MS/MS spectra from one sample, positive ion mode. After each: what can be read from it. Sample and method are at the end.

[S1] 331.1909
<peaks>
[331.190:100] precursor
[313.180:37] C20H25O3+ loss of H2O
[151.076:23] C9H11O2+
[107.086:21] C8H11+
[271.170:21] C18H23O2+ loss of C2H4O2
[271.132:21] C17H19O3+ loss of C3H8O
[229.123:20] C15H17O2+
[285.185:19] C19H25O2+ loss of CH2O2
[171.117:18] C13H15+
[119.086:18] C9H11+
[183.117:17] C14H15+
[133.101:16] C10H13+
[157.102:16] C12H13+
[313.144:15]
[105.070:15] C8H9+
[109.065:15] C7H9O+
[295.169:15] C20H23O2+ loss of 2 H2O
[145.102:15] C11H13+
[143.086:15] C11H11+
[95.086:14] C7H11+
[149.096:14] C10H13O+
[211.112:14] C15H15O+
[81.070:14] C6H9+
[169.101:14] C13H13+
[135.081:14] C9H11O+
[121.102:14] C9H13+
[267.175:14] C19H23O+ loss of CH2O2 + H2O
[161.096:13] C11H13O+
</peaks>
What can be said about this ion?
Ion formula C20H27O4+; adduct and structure open. Possibly formed in the source. (p = 1.00). Retention time: 530 s.

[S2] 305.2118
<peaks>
[287.201:100] C19H27O2+ loss of H2O
[107.086:53] C8H11+
[231.138:17] C15H19O2+ loss of C4H10O
[287.166:11]
[121.101:11] C9H13+
[269.190:10] C19H25O+ loss of 2 H2O
[187.112:9] C13H15O+
[151.076:9] C9H11O2+
[171.117:8] C13H15+
[159.117:8] C12H15+
[157.101:8] C12H13+
[213.128:7]
[105.070:7] C8H9+
[133.101:7] C10H13+
[109.065:7] C7H9O+
[149.096:7] C10H13O+
[119.086:7] C9H11+
[145.101:7] C11H13+
[245.154:6] C16H21O2+ loss of C3H8O
[227.144:6] C16H19O+ loss of C3H10O2
[259.170:6] C17H23O2+ loss of C2H6O
[161.096:6] C11H13O+
[207.138:6] C13H19O2+ loss of C6H10O
[245.118:6]
[189.128:6] C13H17O+
[305.211:6] precursor
[185.133:6] C14H17+
[81.070:6] C6H9+
</peaks>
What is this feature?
Likely formula C19H28O3 ([M+H]+, ion C19H29O3+). (p = 0.90). Retention time: 530 s.

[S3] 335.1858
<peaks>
[335.185:100] precursor
[317.175:70] C19H25O4+ loss of H2O
[89.060:56]
[257.154:51] C17H21O2+ loss of C2H6O3
[95.086:45] C7H11+
[107.086:45] C8H11+
[109.101:45] C8H13+
[289.180:41] C18H25O3+ loss of CH2O2
[317.212:39]
[81.070:39] C6H9+
[97.101:38] C7H13+
[175.112:38] C12H15O+
[275.165:38] C17H23O3+ loss of C2H4O2
[159.117:37] C12H15+
[119.086:36] C9H11+
[303.160:36] C18H23O4+ loss of CH4O
[121.102:34] C9H13+
[145.101:33] C11H13+
[243.139:33] C16H19O2+ loss of C3H8O3
[157.102:33] C12H13+
[215.107:32] C14H15O2+
[234.962:32]
[271.170:31] C18H23O2+ loss of CH2O2 + H2O
[135.117:31] C10H15+
[93.070:30] C7H9+
[215.144:30] C15H19O+
[187.112:29] C13H15O+
[171.117:29] C13H15+
</peaks>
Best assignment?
Ion formula C19H27O5+; adduct and structure open. (p = 1.00). Retention time: 531 s.

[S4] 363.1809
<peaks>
[363.179:100] precursor
[285.149:43] C18H21O3+ loss of C2H6O3
[109.101:39] C8H13+
[119.086:37] C9H11+
[345.207:35]
[107.086:35] C8H11+
[151.076:34] C9H11O2+
[121.101:33] C9H13+
[345.170:33] C20H25O5+ loss of H2O
[157.101:33] C12H13+
[331.154:32] C19H23O5+ loss of CH4O
[81.070:32] C6H9+
[95.086:32] C7H11+
[133.101:32] C10H13+
[161.096:32] C11H13O+
[109.065:31] C7H9O+
[93.070:31] C7H9+
[171.117:31] C13H15+
[123.081:30] C8H11O+
[313.144:30] C19H21O4+ loss of CH6O2
[145.102:29] C11H13+
[303.160:28] C18H23O4+ loss of C2H4O2
[135.080:28] C9H11O+
[105.070:28] C8H9+
[229.122:27] C15H17O2+
[317.176:27] C19H25O4+ loss of CH2O2
[131.086:27] C10H11+
[243.139:27]
</peaks>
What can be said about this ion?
Likely formula C20H26O6 ([M+H]+, ion C20H27O6+). (p = 0.85). Retention time: 531 s.

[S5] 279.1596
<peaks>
[219.138:100] C14H19O2+ loss of C2H4O2
[279.160:56] precursor
[149.024:21] C8H5O3+
[159.117:21] C12H15+
[173.133:17] C13H17+
[247.134:15] C15H19O3+ loss of CH4O
[201.128:14] C14H17O+ loss of C2H6O3
[261.150:14] C16H21O3+ loss of H2O
[145.101:13] C11H13+
[131.086:12] C10H11+
[161.096:12] C11H13O+
[233.154:12] C15H21O2+ loss of CH2O2
[187.112:12] C13H15O+ loss of C3H8O3
[119.086:11] C9H11+
[121.101:10] C9H13+
[133.101:10] C10H13+
[163.076:10] C10H11O2+
[159.081:10] C11H11O+
[173.097:10] C12H13O+
[105.070:9] C8H9+
[219.105:9]
[107.086:9] C8H11+
[81.070:9] C6H9+
[109.102:9] C8H13+
[95.086:9] C7H11+
[93.070:8] C7H9+
[123.081:8] C8H11O+
[149.096:8] C10H13O+
</peaks>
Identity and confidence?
Ion formula C16H23O4+; adduct and structure open. (p = 1.00). Retention time: 532 s.

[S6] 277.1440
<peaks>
[277.145:100] precursor
[199.112:82] C14H15O+ loss of C2H6O3
[139.112:80] C9H15O+
[217.123:79] C14H17O2+ loss of C2H4O2
[183.138:73]
[137.060:72] C8H9O2+
[121.101:65] C9H13+
[81.070:63] C6H9+
[259.170:63]
[171.117:63] C13H15+
[157.102:60] C12H13+
[185.097:59] C13H13O+ loss of C3H8O3
[203.107:56] C13H15O2+ loss of C3H6O2
[231.139:55] C15H19O2+ loss of CH2O2
[259.134:54] C16H19O3+ loss of H2O
[161.096:50] C11H13O+
[245.118:49] C15H17O3+ loss of CH4O
[133.101:48] C10H13+
[93.070:47] C7H9+
[227.107:46] C15H15O2+ loss of CH6O2
[145.101:39] C11H13+
[175.112:39] C12H15O+
[95.086:39] C7H11+
[159.117:39] C12H15+
[119.086:38] C9H11+
[143.086:36] C11H11+
[189.092:35] C12H13O2+ loss of C4H8O2
[105.070:35] C8H9+
</peaks>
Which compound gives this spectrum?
Ion formula C16H21O4+; adduct and structure open. (p = 1.00). Retention time: 532 s.

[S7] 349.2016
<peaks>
[349.201:100] precursor
[257.154:50] C17H21O2+ loss of C3H8O3
[331.191:40] C20H27O4+ loss of H2O
[285.185:33] C19H25O2+ loss of CH2O2 + H2O
[219.102:26] C13H15O3+
[313.181:25] C20H25O3+ loss of 2 H2O
[203.107:23] C13H15O2+
[193.086:22] C11H13O3+
[275.165:22] C17H23O3+ loss of C3H6O2
[229.123:21] C15H17O2+
[211.148:19] C16H19+
[271.170:19] C18H23O2+ loss of C2H6O3
[183.117:19] C14H15+
[107.086:19] C8H11+
[119.086:18] C9H11+
[95.086:18] C7H11+
[221.117:16] C13H17O3+
[303.196:16] C19H27O3+ loss of CH2O2
[109.101:16] C8H13+
[173.097:16] C12H13O+
[133.101:16] C10H13+
[145.101:16] C11H13+
[197.133:16] C15H17+
[171.117:15] C13H15+
[159.117:15] C12H15+
[243.139:14] C16H19O2+
[201.128:14] C14H17O+
[187.112:14] C13H15O+
</peaks>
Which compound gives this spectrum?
Likely formula C20H28O5 ([M+H]+, ion C20H29O5+). (p = 0.87). Retention time: 532 s.

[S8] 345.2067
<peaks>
[165.091:100] C10H13O2+
[345.207:92] precursor
[105.070:12] C8H9+
[137.096:10] C9H13O+
[327.196:8] C21H27O3+ loss of H2O
[133.065:7] C9H9O+
[257.118:7] C16H17O3+ loss of C5H12O
[313.180:7] C20H25O3+ loss of CH4O
[161.096:7] C11H13O+
[121.101:7] C9H13+
[123.081:7] C8H11O+
[211.112:6] C15H15O+
[309.185:6] C21H25O2+ loss of 2 H2O
[133.101:6] C10H13+
[119.086:6] C9H11+
[295.169:6] C20H23O2+ loss of CH6O2
[215.107:5] C14H15O2+
[285.193:5]
[239.108:5]
[253.160:5] C18H21O+ loss of C3H8O3
[107.086:5] C8H11+
[327.159:5]
[229.123:5] C15H17O2+
[147.081:5] C10H11O+
[173.097:5] C12H13O+
[109.065:4] C7H9O+
[179.107:4] C11H15O2+
[137.060:4] C8H9O2+
</peaks>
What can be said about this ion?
Ion formula C21H29O4+; adduct and structure open. (p = 1.00). Retention time: 535 s.

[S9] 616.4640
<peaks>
[117.091:100] C6H13O2+
[175.133:43] C9H19O3+
[115.076:17] C6H11O2+
[233.175:15] C12H25O4+
[101.096:6] C6H13O+
[99.081:6] C6H11O+
[291.217:4] C15H31O5+
</peaks>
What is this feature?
[M+NH4]+ of C30H62O11: PPG (10), CC(O)COC(C)COC(C)COC(C)COC(C)COC(C)COC(C)COC(C)COC(C)COC(C)CO, or an isomer much like it. (p = 0.95). Retention time: 535 s.
Ranked candidates for C30H62O11 [M+NH4]+: PPG (10), CC(O)COC(C)COC(C)COC(C)COC(C)COC(C)COC(C)COC(C)COC(C)COC(C)CO, p=48%; CC(O)COC(C)COC(C)COC(C)COC(C)COCC(C)OCC(C)OCC(C)OCC(C)OCC(C)O, p=10%; something else, p=42%

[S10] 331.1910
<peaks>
[331.191:100] precursor
[313.181:37] C20H25O3+ loss of H2O
[109.101:27] C8H13+
[159.081:25] C11H11O+
[107.086:23] C8H11+
[229.122:23] C15H17O2+
[111.117:23] C8H15+
[169.101:19] C13H13+
[151.076:18] C9H11O2+
[285.185:17] C19H25O2+ loss of CH2O2
[185.096:17] C13H13O+
[145.101:17] C11H13+
[183.117:16] C14H15+
[271.170:15] C18H23O2+ loss of C2H4O2
[157.101:14] C12H13+
[119.086:14] C9H11+
[81.070:14] C6H9+
[105.070:13] C8H9+
[187.112:13] C13H15O+
[171.117:13] C13H15+
[269.190:13] C19H25O+ loss of CH2O3
[143.086:13] C11H11+
[211.113:12] C15H15O+
[93.070:12] C7H9+
[161.096:12] C11H13O+
[225.164:12] C17H21+
[295.170:12] C20H23O2+ loss of 2 H2O
[95.086:12] C7H11+
</peaks>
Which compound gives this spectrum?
Ion formula C20H27O4+; adduct and structure open. (p = 1.00). Retention time: 537 s.

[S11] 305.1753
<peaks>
[305.176:100] precursor
[109.065:32] C7H9O+
[287.166:31]
[245.155:25] C16H21O2+ loss of C2H4O2
[259.171:19] C17H23O2+ loss of CH2O2
[119.086:17] C9H11+
[151.076:17] C9H11O2+
[157.102:17] C12H13+
[159.117:16] C12H15+
[245.119:16] C15H17O3+ loss of C3H8O
[107.086:16] C8H11+
[145.102:15] C11H13+
[149.060:15] C9H9O2+
[227.144:15] C16H19O+ loss of C2H6O3
[171.117:14] C13H15+
[185.133:14] C14H17+
[121.102:14] C9H13+
[109.102:14] C8H13+
[203.107:13] C13H15O2+
[231.102:13] C14H15O3+ loss of C4H10O
[161.097:13] C11H13O+
[133.102:13] C10H13+
[105.070:12] C8H9+
[203.143:12] C14H19O+
[199.149:12] C15H19+
[149.096:12] C10H13O+
[173.097:11] C12H13O+
[135.081:11] C9H11O+
</peaks>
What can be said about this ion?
Ion formula C18H25O4+; adduct and structure open. (p = 1.00). Retention time: 538 s.

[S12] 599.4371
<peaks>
[117.091:100] C6H13O2+
[175.133:29] C9H19O3+
[115.076:16] C6H11O2+
[233.175:8] C12H25O4+
[99.081:8] C6H11O+
[98.984:6]
[97.065:6] C6H9O+
[101.097:5] C6H13O+
</peaks>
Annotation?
[M+H]+ of C30H62O11: PPG (10), CC(O)COC(C)COC(C)COC(C)COC(C)COC(C)COC(C)COC(C)COC(C)COC(C)CO, or an isomer much like it. Likely class: Organooxygen compounds. (p = 0.94). Retention time: 539 s.
Ranked candidates for C30H62O11 [M+H]+: PPG (10), CC(O)COC(C)COC(C)COC(C)COC(C)COC(C)COC(C)COC(C)COC(C)COC(C)CO, p=49%; CC(O)COC(C)COC(C)COC(C)COC(C)COCC(C)OCC(C)OCC(C)OCC(C)OCC(C)O, p=9%; something else, p=42%

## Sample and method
Source given for the study: environmental samples
Instrument: Q Exactive
Preparation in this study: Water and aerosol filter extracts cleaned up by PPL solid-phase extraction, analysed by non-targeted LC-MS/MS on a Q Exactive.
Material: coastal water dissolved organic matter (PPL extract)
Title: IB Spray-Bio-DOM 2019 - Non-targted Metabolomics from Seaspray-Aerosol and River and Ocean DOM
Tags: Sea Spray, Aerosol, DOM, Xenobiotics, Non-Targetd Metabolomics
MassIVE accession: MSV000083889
